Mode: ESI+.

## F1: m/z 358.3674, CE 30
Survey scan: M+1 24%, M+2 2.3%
57.070 | 1 "C4H9+"
70.065 | 1 "C4H8N+"
88.075 | 3 "C4H10NO+"
102.091 | 1 "C5H12NO+"
106.086 | 4 "C4H12NO2+"
314.340 | 1 "C20H44NO+ loss of C2H4O"
340.358 | 5 "C22H46NO+ loss of H2O"
358.366 | 100 "precursor"
Identity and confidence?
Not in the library, but it fragments like Lauryldiethanolamine (CCCCCCCCCCCCN(CCO)CCO) offset by +84.0939 = +C6H12. Ion C22H48NO2+, neutral C22H47NO2. The formula is firmer than the structure. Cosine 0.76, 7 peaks. Elutes at 9.3 min.

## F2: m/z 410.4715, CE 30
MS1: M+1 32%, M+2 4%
100.112 | 1 "C6H14N+"
142.159 | 2 "C9H20N+"
186.221 | 1 "C12H28N+"
310.346 | 2 "C21H44N+"
352.393 | 1 "C24H50N+ loss of C4H10"
354.409 | 2 "C24H52N+ loss of C4H8"
410.471 | 100 "precursor"
What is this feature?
Composition C28H60N+; not identified further. Class: Organonitrogen compounds. (p = 1.00). Elutes at 10.3 min.

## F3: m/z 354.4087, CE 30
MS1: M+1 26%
57.070 | 1 "C4H9+"
130.159 | 1 "C8H20N+"
298.346 | 1 "C20H44N+ loss of C4H8"
354.409 | 100 "precursor"
What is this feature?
Composition C24H52N+; not identified further. Class: Organonitrogen compounds. (p = 1.00). Elutes at 10.4 min.

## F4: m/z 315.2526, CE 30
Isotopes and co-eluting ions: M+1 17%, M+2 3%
81.070 | 15 "C6H9+"
93.070 | 11 "C7H9+"
97.101 | 9 "C7H13+"
121.101 | 50 "C9H13+"
139.111 | 87 "C9H15O+"
149.096 | 14 "C10H13O+"
157.122 | 8 "C9H17O2+ (piece *CCCCC(=O)OCCCC)"
185.117 | 16 "C10H17O3+"
203.128 | 100 "C10H19O4+"
259.190 | 11 "C14H27O4+ (piece *OC(=O)CCCCCCCCC(=O)OCCCC)"
What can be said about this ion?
Putatively Dibutyl sebacate (C18H34O4, [M+H]+): CCCCOC(=O)CCCCCCCCC(=O)OCCCC. Elutes at 10.6 min.

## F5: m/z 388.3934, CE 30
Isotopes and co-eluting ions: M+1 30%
58.065 | 15 "C3H8N+"
85.020 | 3
91.054 | 27 "C7H7+"
103.886 | 3
138.003 | 3
189.104 | 3
296.331 | 23 "C20H42N+ loss of C7H8"
332.028 | 4
388.393 | 100 "precursor"
Annotation?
[M]+ of C27H50N: N-Benzyldimethylstearyl ammonium, CCCCCCCCCCCCCCCCCC[N+](C)(C)Cc1ccccc1, or an isomer much like it. Class: Benzene and substituted derivatives. (p = 0.95). Elutes at 10.7 min.
Possible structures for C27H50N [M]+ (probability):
  N-Benzyldimethylstearyl ammonium, CCCCCCCCCCCCCCCCCC[N+](C)(C)Cc1ccccc1, p=0.95
  none of these, p=0.05

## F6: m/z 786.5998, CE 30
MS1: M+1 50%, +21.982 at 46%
184.073 | 100 "C5H15NO4P+"
206.905 | 9
220.843 | 7
763.382 | 11
What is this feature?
Composition C44H85NO8P+; not identified further. Class: Glycerophospholipids. (p = 0.97). Elutes at 10.9 min.

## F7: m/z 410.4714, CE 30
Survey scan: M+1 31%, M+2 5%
100.112 | 1 "C6H14N+"
142.158 | 2 "C9H20N+"
186.221 | 1 "C12H28N+"
310.346 | 2 "C21H44N+"
352.393 | 1 "C24H50N+ loss of C4H10"
354.408 | 2 "C24H52N+ loss of C4H8"
410.471 | 100 "precursor"
What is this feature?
Composition C28H60N+; not identified further. Class: Organonitrogen compounds. (p = 1.00). Elutes at 11.2 min.

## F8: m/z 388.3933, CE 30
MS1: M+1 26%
58.065 | 14 "C3H8N+"
91.054 | 37 "C7H7+"
130.994 | 3
296.330 | 28 "C20H42N+ loss of C7H8"
348.720 | 3
388.393 | 100 "precursor"
Which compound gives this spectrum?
Composition C27H50N+; not identified further. Class: Benzene and substituted derivatives. (p = 1.00). Elutes at 11.3 min.

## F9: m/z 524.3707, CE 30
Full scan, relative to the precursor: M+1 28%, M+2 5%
60.081 | 3
86.096 | 12 "C5H12N+"
92.011 | 2
104.107 | 70 "C5H14NO+"
125.000 | 4 "C2H6O4P+"
184.073 | 100 "C5H15NO4P+"
258.111 | 2
341.306 | 3
506.357 | 4
524.370 | 8 "precursor"
What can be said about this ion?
Fragments are those of a lysophosphatidylcholine. Mass fits LPC 18:0, C26H54NO7P, as [M+H]+. Elutes at 11.3 min.

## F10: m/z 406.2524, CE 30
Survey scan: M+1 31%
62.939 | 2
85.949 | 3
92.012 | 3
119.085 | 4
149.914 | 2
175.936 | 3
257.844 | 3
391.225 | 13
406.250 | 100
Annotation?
No annotation. Elutes at 12.5 min.

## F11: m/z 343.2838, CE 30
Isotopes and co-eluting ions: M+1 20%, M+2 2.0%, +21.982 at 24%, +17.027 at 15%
69.070 | 9 "C5H9+"
81.070 | 12 "C6H9+"
83.085 | 12 "C6H11+"
93.070 | 11 "C7H9+"
107.085 | 9 "C8H11+"
149.132 | 81 "C11H17+"
159.117 | 16 "C12H15+"
167.143 | 54 "C11H19O+"
213.149 | 10 "C12H21O3+"
231.158 | 100 "C12H23O4+"
Which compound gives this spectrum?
Likely formula C20H38O4 ([M+H]+, ion C20H39O4+). Class: Fatty Acyls. (p = 0.98). Elutes at 12.7 min.
Possible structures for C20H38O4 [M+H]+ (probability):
  dibutyl dodecanedioate, CCCCOC(=O)CCCCCCCCCCC(=O)OCCCC, p=0.24
  bis(2-methylpropyl) dodecanedioate, CC(C)COC(=O)CCCCCCCCCCC(=O)OCC(C)C, p=0.06
  none of these, p=0.70

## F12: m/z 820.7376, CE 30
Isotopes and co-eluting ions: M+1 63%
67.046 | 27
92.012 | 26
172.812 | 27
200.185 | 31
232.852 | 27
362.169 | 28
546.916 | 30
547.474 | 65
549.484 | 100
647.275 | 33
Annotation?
Lipid: TG 48:2 (C51H94O6, [M+NH4]+). Elutes at 13.3 min.

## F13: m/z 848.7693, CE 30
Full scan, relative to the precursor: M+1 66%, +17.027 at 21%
80.070 | 18
95.085 | 25 "C7H11+"
114.975 | 22
121.071 | 22
131.940 | 20
223.782 | 24
412.927 | 23
549.483 | 56
575.502 | 100 "C37H67O4+"
577.516 | 88 "C37H69O4+"
What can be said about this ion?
Level 3: TG 50:2 | C53H98O6 | [M+NH4]+. Elutes at 13.8 min.

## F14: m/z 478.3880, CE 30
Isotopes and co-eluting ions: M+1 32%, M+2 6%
71.085 | 4
88.076 | 1
88.112 | 100 "C5H14N+"
Annotation?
Composition C29H52NO4+; not identified further. Class: Steroids and steroid derivatives. (p = 0.91). Elutes at 14.5 min.

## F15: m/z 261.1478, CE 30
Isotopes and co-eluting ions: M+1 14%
57.070 | 15 "C4H9+"
65.039 | 2
71.085 | 15 "C5H11+"
121.028 | 2
149.023 | 100 "C8H5O3+"
What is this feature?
Composition C16H21O3+; not identified further. Class: Benzene and substituted derivatives. (p = 1.00). Elutes at 14.6 min.

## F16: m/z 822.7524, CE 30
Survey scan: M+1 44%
67.054 | 56 "C5H7+"
69.070 | 65 "C5H9+"
71.086 | 79 "C5H11+"
81.070 | 61 "C6H9+"
83.085 | 72 "C6H11+"
85.101 | 64 "C6H13+"
95.085 | 100 "C7H11+"
97.101 | 78 "C7H13+"
109.101 | 87 "C8H13+"
549.486 | 69 "C35H65O4+"
Best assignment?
Best ion formula, uncertain: C51H100NO6+. Elutes at 14.6 min.

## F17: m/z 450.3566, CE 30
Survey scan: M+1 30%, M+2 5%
60.081 | 100 "C3H10N+"
71.086 | 2
88.112 | 2
149.023 | 11 "C8H5O3+"
167.034 | 1
237.803 | 1
298.075 | 1
438.329 | 1
What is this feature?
Composition C27H48NO4+; not identified further. (p = 0.97). Elutes at 14.7 min.

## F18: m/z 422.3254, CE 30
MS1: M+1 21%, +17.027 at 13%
57.070 | 11 "C4H9+"
71.085 | 16 "C5H11+"
92.010 | 4
149.023 | 100 "C8H5O3+"
155.040 | 3
167.034 | 13 "C8H7O4+"
176.119 | 2
215.001 | 3
316.294 | 2
371.840 | 3
What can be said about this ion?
Likely formula C25H40O4 ([M+NH4]+, ion C25H44NO4+). Class: Benzene and substituted derivatives. (p = 0.93). Elutes at 14.7 min.

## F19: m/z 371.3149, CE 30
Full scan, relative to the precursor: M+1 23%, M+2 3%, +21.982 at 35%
55.054 | 5 "C4H7+"
57.070 | 19 "C4H9+ (piece *CCCC)"
71.085 | 29 "C5H11+"
83.049 | 3 "C5H7O+"
91.057 | 3
101.060 | 45 "C5H9O2+"
111.044 | 61 "C6H7O2+"
129.054 | 100 "C6H9O3+"
147.065 | 56 "C6H11O4+"
203.127 | 3
Best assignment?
[M+H]+ of Di(2-ethylhexyl) adipate (C22H42O4); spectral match. CCCCC(CC)COC(=O)CCCCC(=O)OCC(CC)CCCC. Class: Fatty Acyls. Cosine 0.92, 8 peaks. Elutes at 14.9 min.

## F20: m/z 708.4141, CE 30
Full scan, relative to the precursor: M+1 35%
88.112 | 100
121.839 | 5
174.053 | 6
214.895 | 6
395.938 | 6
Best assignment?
Unassigned. Elutes at 15.2 min.

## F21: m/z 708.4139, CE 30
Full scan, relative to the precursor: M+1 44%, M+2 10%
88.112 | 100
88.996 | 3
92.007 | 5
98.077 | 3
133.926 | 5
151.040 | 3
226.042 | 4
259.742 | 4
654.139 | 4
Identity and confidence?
Not annotated. Elutes at 15.3 min.

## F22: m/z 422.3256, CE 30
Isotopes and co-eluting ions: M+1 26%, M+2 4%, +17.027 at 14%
57.070 | 10 "C4H9+"
71.085 | 15 "C5H11+"
92.007 | 4
92.013 | 3
104.078 | 2
149.023 | 100 "C8H5O3+"
167.033 | 13 "C8H7O4+"
248.795 | 2
311.296 | 2
342.698 | 2
Identity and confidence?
Likely formula C25H40O4 ([M+NH4]+, ion C25H44NO4+). Class: Benzene and substituted derivatives. (p = 0.94). Elutes at 15.5 min.

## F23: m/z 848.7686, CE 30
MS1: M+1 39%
69.070 | 82 "C5H9+"
71.085 | 63 "C5H11+"
81.070 | 90 "C6H9+"
83.085 | 100 "C6H11+"
95.085 | 100 "C7H11+"
97.101 | 68 "C7H13+"
109.101 | 75 "C8H13+"
549.483 | 57
575.501 | 82 "C37H67O4+"
577.517 | 85 "C37H69O4+"
Best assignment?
Composition C53H102NO6+; not identified further. Class: Glycerolipids. (p = 1.00). Elutes at 15.5 min.

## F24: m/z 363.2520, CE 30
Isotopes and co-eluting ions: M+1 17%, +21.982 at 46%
57.070 | 84 "C4H9+"
61.978 | 7
62.939 | 6
84.078 | 7
92.007 | 7
139.896 | 7
149.023 | 100 "C8H5O3+"
Best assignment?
Likely formula C22H34O4 ([M+H]+, ion C22H35O4+). Class: Benzene and substituted derivatives. (p = 0.98). Elutes at 15.5 min.
Possible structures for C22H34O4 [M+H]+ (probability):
  Diisoheptyl phthalate, CC(C)CCCCOC(=O)c1ccccc1C(=O)OCCCCC(C)C, p=0.30
  Diheptyl phthalate, CCCCCCCOC(=O)c1ccccc1C(=O)OCCCCCCC, p=0.20
  none of these, p=0.50

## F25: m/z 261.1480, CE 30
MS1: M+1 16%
57.070 | 15 "C4H9+"
65.039 | 2
71.085 | 16 "C5H11+"
121.028 | 4
149.023 | 100 "C8H5O3+"
Annotation?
Composition C16H21O3+; not identified further. (p = 1.00). Elutes at 15.6 min.

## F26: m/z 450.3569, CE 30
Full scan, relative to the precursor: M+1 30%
60.081 | 100 "C3H10N+"
71.086 | 1
149.023 | 9 "C8H5O3+"
167.033 | 2
Best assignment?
Composition C27H48NO4+; not identified further. (p = 0.97). Elutes at 15.6 min.

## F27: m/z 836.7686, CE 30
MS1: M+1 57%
124.928 | 50
175.040 | 47
285.754 | 52
295.754 | 54
399.164 | 59
549.490 | 70
563.502 | 100 "C36H67O4+"
565.519 | 77 "C36H69O4+"
751.982 | 54
785.069 | 59
Annotation?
Level 3: TG 49:1 | C52H98O6 | [M+NH4]+. Elutes at 15.6 min.

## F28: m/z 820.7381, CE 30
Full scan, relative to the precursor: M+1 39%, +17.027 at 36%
57.070 | 30 "C4H9+"
69.070 | 45 "C5H9+"
81.070 | 47 "C6H9+"
83.085 | 46 "C6H11+"
92.009 | 32
95.086 | 43 "C7H11+"
97.101 | 34 "C7H13+"
121.101 | 30 "C9H13+"
547.473 | 46
549.485 | 100 "C35H65O4+"
What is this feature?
Composition C51H98NO6+; not identified further. Class: Glycerolipids. (p = 0.99). Elutes at 16.0 min.

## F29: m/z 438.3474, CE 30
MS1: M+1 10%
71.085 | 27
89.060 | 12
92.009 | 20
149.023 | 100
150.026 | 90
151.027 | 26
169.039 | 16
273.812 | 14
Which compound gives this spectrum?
Unknown. Elutes at 16.2 min.

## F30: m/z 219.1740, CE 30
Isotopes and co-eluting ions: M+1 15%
57.070 | 2 "C4H9+"
82.944 | 3
201.089 | 2
203.142 | 10 "C14H19O+ loss of CH4"
219.173 | 100 "precursor"
Identity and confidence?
Composition C15H23O+; not identified further. (p = 0.97). Elutes at 16.4 min.

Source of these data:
Species: Mus musculus
Instrument: Thermo Q Exactive Orbitrap
Preparation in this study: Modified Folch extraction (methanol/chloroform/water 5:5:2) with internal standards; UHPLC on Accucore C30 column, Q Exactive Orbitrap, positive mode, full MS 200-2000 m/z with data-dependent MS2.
Dose: 100 uM
Strain: 3T3-L1
Genotype: wild type
Treatment: odd-chain fatty acid mix (FA 15:0, FA 17:0)
Material: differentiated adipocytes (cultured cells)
Time: 96 h
Dataset: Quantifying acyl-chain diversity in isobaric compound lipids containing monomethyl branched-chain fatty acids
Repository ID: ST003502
